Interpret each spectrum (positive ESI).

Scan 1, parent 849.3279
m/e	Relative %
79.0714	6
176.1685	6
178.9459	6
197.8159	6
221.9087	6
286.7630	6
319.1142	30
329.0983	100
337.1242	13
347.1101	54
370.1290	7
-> No annotation. Observed at 1.0 min.

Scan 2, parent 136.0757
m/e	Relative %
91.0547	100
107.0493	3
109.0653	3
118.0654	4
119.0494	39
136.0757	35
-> Composition C8H10NO+; not identified further. Observed at 1.0 min.
Peak assignments: 91.0547 C7H7+ (CH3NO lost) | 118.0654 C8H8N+ (H2O lost) | 119.0494 C8H7O+ (NH3 lost) | 136.0757 precursor

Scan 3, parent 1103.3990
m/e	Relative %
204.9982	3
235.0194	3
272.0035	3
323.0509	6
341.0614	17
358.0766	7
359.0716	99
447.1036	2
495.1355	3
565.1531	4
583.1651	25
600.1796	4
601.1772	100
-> No annotation. Observed at 1.0 min.

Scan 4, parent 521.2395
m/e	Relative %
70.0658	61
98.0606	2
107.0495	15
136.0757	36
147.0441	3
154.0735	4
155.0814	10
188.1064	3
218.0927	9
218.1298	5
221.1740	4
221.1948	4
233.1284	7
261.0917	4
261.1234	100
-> Composition C28H33N4O6+; not identified further. Likely class: Carboxylic acids and derivatives. Observed at 1.0 min.
Peak assignments: 70.0658 C4H8N+ | 107.0495 C7H7O+ | 136.0757 C8H10NO+ | 155.0814 C7H11N2O2+ | 218.0927 C11H12N3O2+ | 218.1298 C12H16N3O+ | 233.1284 C13H17N2O2+ | 261.1234 C14H17N2O3+

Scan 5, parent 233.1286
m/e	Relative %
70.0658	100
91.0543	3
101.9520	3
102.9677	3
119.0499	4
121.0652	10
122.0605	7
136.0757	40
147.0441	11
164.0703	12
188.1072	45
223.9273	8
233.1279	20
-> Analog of tyrosyl-proline (NC(Cc1ccc(O)cc1)C(=O)N1CCCC1C(=O)O); mass difference -46.0055, -CH2O2. Formula C13H16N2O2, [M+H]+. The formula is firmer than the structure. Observed at 1.0 min.
Peak assignments: 70.0658 C4H8N+ (C9H9NO2 lost) | 91.0543 C7H7+ (C6H10N2O2 lost) | 119.0499 C8H7O+ (C5H10N2O lost) | 121.0652 C8H9O+ (C5H8N2O lost) | 136.0757 C8H10NO+ (C5H7NO lost) | 147.0441 C9H7O2+ (C4H10N2 lost) | 188.1072 C12H14NO+ (CH3NO lost) | 233.1279 precursor

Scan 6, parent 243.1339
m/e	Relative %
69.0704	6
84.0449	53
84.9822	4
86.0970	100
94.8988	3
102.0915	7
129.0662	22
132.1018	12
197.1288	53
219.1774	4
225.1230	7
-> C11H19N2O4+; most likely C11H18N2O4 as [M+H]+. No structure assigned. Likely class: Carboxylic acids and derivatives. Observed at 1.1 min.
Ranked candidates for C11H18N2O4 [M+H]+: 3-(5-butan-2-yl-3,6-dioxopiperazin-2-yl)propanoic acid, CCC(C)C1NC(=O)C(CCC(=O)O)NC1=O (0.07) | PyroglutamylIsoleucine, CCC(C)C(NC(=O)C1CCC(=O)N1)C(=O)O (0.06) | Pyroglutamylleucine, CC(C)CC(NC(=O)C1CCC(=O)N1)C(=O)O (0.05) | other (0.82)
Peak assignments: 69.0704 C5H9+ (C6H10N2O4 lost) | 84.0449 C4H6NO+ (C7H13NO3 lost) | 86.0970 C5H12N+ (C6H7NO4 lost) | 102.0915 C5H12NO+ (C6H7NO3 lost) | 129.0662 C5H9N2O2+ (C6H10O2 lost) | 132.1018 C6H14NO2+ (C5H5NO2 lost) | 197.1288 C10H17N2O2+ (CH2O2 lost) | 225.1230 C11H17N2O3+ (H2O lost)

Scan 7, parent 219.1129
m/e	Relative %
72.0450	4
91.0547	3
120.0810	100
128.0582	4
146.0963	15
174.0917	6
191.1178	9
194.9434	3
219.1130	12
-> Composition C12H15N2O2+; not identified further. Observed at 1.3 min.
Ranked candidates for C12H14N2O2 [M+H]+: Cyclo(L-Phe-Ala), CC1NC(=O)C(Cc2ccccc2)NC1=O (0.46) | other (0.54)
Peak assignments: 72.0450 C3H6NO+ (C9H9NO lost) | 120.0810 C8H10N+ (C4H5NO2 lost) | 146.0963 C10H12N+ (C2H3NO2 lost) | 174.0917 C11H12NO+ (CH3NO lost) | 191.1178 C11H15N2O+ (CO lost) | 219.1130 precursor

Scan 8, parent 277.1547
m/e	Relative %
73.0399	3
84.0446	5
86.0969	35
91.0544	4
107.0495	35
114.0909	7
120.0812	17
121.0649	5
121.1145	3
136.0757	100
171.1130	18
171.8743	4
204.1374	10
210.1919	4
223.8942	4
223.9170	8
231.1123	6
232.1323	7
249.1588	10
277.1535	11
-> Level 3: C15H20N2O3 | [M+H]+ | Cyclo(Tyr-Leu) or isomer | CC(C)CC1NC(=O)C(Cc2ccc(O)cc2)NC1=O. Class: Carboxylic acids and derivatives. Observed at 1.3 min.
Peak assignments: 73.0399 C2H5N2O+ | 86.0969 C5H12N+ (C10H9NO3 lost) | 91.0544 C7H7+ (C8H14N2O3 lost) | 107.0495 C7H7O+ (C8H14N2O2 lost) | 114.0909 C6H12NO+ (C9H9NO2 lost) | 121.0649 C8H9O+ (C7H12N2O2 lost) | 136.0757 C8H10NO+ (C7H11NO2 lost) | 171.1130 C8H15N2O2+ (C7H6O lost) | 277.1535 precursor

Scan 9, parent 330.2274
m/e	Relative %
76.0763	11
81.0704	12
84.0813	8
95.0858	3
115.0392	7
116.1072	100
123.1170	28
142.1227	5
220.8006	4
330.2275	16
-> C17H32NO5+; most likely C17H31NO5 as [M+H]+. No structure assigned. Likely class: Fatty Acyls. Observed at 1.4 min.
Ranked candidates for C17H31NO5 [M+H]+: COCCN1C(C)(C)CC(OC(=O)CCCC(=O)O)CC1(C)C (in silico) (0.09) | COCCN1C(C)(C)CC(OC(=O)CCC(=O)OC)CC1(C)C (in silico) (0.06) | other (0.85)
Peak assignments: 76.0763 C3H10NO+ | 81.0704 C6H9+ | 84.0813 C5H10N+ | 115.0392 C5H7O3+ | 116.1072 C6H14NO+ | 123.1170 C9H15+ | 142.1227 C8H16NO+ (C9H16O4 lost) | 330.2275 precursor

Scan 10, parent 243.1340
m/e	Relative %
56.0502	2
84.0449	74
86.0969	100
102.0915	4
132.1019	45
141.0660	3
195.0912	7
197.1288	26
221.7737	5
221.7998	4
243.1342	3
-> Composition C11H19N2O4+; not identified further. Observed at 1.6 min.
Peak assignments: 84.0449 C4H6NO+ (C7H13NO3 lost) | 86.0969 C5H12N+ (C6H7NO4 lost) | 132.1019 C6H14NO2+ (C5H5NO2 lost) | 197.1288 C10H17N2O2+ (CH2O2 lost) | 243.1342 precursor

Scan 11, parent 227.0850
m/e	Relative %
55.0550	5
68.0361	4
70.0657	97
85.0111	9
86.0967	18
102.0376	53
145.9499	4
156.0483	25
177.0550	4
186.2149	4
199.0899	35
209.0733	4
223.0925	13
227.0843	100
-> C10H15N2O2S+; most likely C10H14N2O2S as [M+H]+. No structure assigned. Observed at 1.7 min.
Ranked candidates for C10H14N2O2S [M+H]+: 5-sulfanyl-1,7-diazatricyclo[7.3.0.03,7]dodecane-2,8-dione, O=C1C2CC(S)CN2C(=O)C2CCCN12 (0.11) | O=C1C2CSCCN2C(=O)C2CCCN12 (in silico) (0.08) | CC1SCC2C(=O)N3CCCC3C(=O)N12 (in silico) (0.04) | other (0.77)
Peak assignments: 55.0550 C4H7+ (C6H8N2O2S lost) | 70.0657 C4H8N+ (C6H7NO2S lost) | 85.0111 C4H5S+ (C6H10N2O2 lost) | 86.0967 C5H12N+ (C5H3NO2S lost) | 102.0376 C4H8NS+ (C6H7NO2 lost) | 156.0483 C7H10NOS+ (C3H5NO lost) | 199.0899 C9H15N2OS+ (CO lost) | 227.0843 precursor

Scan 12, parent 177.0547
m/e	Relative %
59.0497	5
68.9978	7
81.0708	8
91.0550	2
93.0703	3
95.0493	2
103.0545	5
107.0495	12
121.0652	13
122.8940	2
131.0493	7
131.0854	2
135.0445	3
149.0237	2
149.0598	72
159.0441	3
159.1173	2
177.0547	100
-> Composition C10H9O3+; not identified further. Observed at 1.7 min.
Peak assignments: 68.9978 C3HO2+ (C7H8O lost) | 93.0703 C7H9+ (C3O3 lost) | 103.0545 C8H7+ (C2H2O3 lost) | 107.0495 C7H7O+ (C3H2O2 lost) | 121.0652 C8H9O+ (C2O2 lost) | 131.0493 C9H7O+ (CH2O2 lost) | 135.0445 C8H7O2+ (C2H2O lost) | 149.0598 C9H9O2+ (CO lost) | 177.0547 precursor

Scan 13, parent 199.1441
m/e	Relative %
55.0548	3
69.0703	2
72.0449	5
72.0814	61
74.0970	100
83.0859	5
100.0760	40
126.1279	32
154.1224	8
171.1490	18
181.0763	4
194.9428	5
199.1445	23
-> Composition C10H19N2O2+; not identified further. Observed at 1.8 min.
Ranked candidates for C10H18N2O2 [M+H]+: 3,6-Diisopropylpiperazine-2,5-dione, CC(C)C1NC(=O)C(C(C)C)NC1=O (0.16) | other (0.84)
Peak assignments: 72.0449 C3H6NO+ (C7H13NO lost) | 72.0814 C4H10N+ (C6H9NO2 lost) | 74.0970 C4H12N+ (C6H7NO2 lost) | 83.0859 C6H11+ (C4H8N2O2 lost) | 100.0760 C5H10NO+ (C5H9NO lost) | 126.1279 C8H16N+ (C2H3NO2 lost) | 154.1224 C9H16NO+ (CH3NO lost) | 171.1490 C9H19N2O+ (CO lost) | 199.1445 precursor

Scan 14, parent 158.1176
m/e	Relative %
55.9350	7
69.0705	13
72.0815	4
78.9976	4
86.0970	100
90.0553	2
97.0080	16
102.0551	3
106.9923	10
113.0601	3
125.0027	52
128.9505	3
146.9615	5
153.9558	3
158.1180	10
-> Composition C8H16NO2+; not identified further. May be an in-source fragment. Observed at 1.8 min.
Peak assignments: 69.0705 C5H9+ (C3H7NO2 lost) | 86.0970 C5H12N+ (C3H4O2 lost) | 158.1180 precursor

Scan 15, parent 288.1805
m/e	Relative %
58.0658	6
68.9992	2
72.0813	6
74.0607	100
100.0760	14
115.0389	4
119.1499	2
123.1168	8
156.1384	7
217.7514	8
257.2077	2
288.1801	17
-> C14H26NO5+; most likely C14H25NO5 as [M+H]+. No structure assigned. Observed at 2.0 min.
Ranked candidates for C14H25NO5 [M+H]+: COC(=O)CCC(=O)OC1CC(C)(C)N(O)C(C)(C)C1 (0.16) | CC1(C)CC(OC(=O)CCCC(=O)O)CC(C)(C)N1O (in silico) (0.11) | CC(CC(=O)O)C(=O)OC1CC(C)(C)N(O)C(C)(C)C1 (0.04) | other (0.69)
Peak assignments: 58.0658 C3H8N+ | 72.0813 C4H10N+ | 74.0607 C3H8NO+ | 100.0760 C5H10NO+ (C9H16O4 lost) | 123.1168 C9H15+ (C5H11NO5 lost) | 156.1384 C9H18NO+ (C5H8O4 lost) | 288.1801 precursor

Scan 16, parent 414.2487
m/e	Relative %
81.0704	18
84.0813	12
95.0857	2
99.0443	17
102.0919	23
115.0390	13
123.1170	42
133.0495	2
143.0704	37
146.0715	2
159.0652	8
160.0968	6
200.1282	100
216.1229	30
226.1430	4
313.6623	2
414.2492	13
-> Tentative composition C21H36NO7+. Observed at 2.0 min.
Peak assignments: 81.0704 C6H9+ | 84.0813 C5H10N+ | 99.0443 C5H7O2+ | 102.0919 C5H12NO+ | 115.0390 C5H7O3+ | 123.1170 C9H15+ | 143.0704 C7H11O3+ | 159.0652 C7H11O4+ | 160.0968 C7H14NO3+ | 200.1282 C10H18NO3+ | 216.1229 C10H18NO4+ (C11H18O3 lost) | 414.2492 precursor

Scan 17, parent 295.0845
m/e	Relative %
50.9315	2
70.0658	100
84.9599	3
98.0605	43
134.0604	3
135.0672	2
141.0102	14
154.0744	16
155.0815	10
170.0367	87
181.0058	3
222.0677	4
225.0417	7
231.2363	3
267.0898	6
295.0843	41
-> C14H16ClN2O3+; most likely C14H15ClN2O3 as [M+H]+. No structure assigned. Observed at 2.0 min.
Ranked candidates for C14H15ClN2O3 [M+H]+: Cyclo(Pro-3-chloro-Tyr), O=C1NC(Cc2ccc(O)c(Cl)c2)C(=O)N2CCCC12 (0.49) | other (0.51)
Peak assignments: 70.0658 C4H8N+ | 98.0605 C5H8NO+ (C9H8ClNO2 lost) | 141.0102 C7H6ClO+ (C7H10N2O2 lost) | 154.0744 C7H10N2O2+• | 155.0815 C7H11N2O2+ (C7H5ClO lost) | 170.0367 C8H9ClNO+ (C6H7NO2 lost) | 267.0898 C13H16ClN2O2+ (CO lost) | 295.0843 precursor

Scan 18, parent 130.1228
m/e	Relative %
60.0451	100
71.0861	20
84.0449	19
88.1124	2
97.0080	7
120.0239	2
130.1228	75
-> C7H16NO+; most likely C7H15NO as [M+H]+. No structure assigned. Observed at 2.0 min.
Ranked candidates for C7H15NO [M+H]+: N-(2-methylbutyl)acetamide, CCC(C)CNC(C)=O (0.11) | N-pentylacetamide, CCCCCNC(C)=O (0.09) | N-(3-Methylbutyl)acetamide, CC(=O)NCCC(C)C (0.07) | other (0.73)
Peak assignments: 60.0451 C2H6NO+ (C5H10 lost) | 71.0861 C5H11+ (C2H5NO lost) | 130.1228 precursor

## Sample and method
Organisms in the study include: Botrytis cinerea, Bacillus subtilis
Mass spectrometer: Q Exactive HF
Preparation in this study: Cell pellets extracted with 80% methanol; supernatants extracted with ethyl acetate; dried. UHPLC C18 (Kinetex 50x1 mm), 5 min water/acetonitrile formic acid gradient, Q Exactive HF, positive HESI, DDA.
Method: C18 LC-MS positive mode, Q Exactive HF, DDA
Data set: Botrytis-Bacillus - Interaction
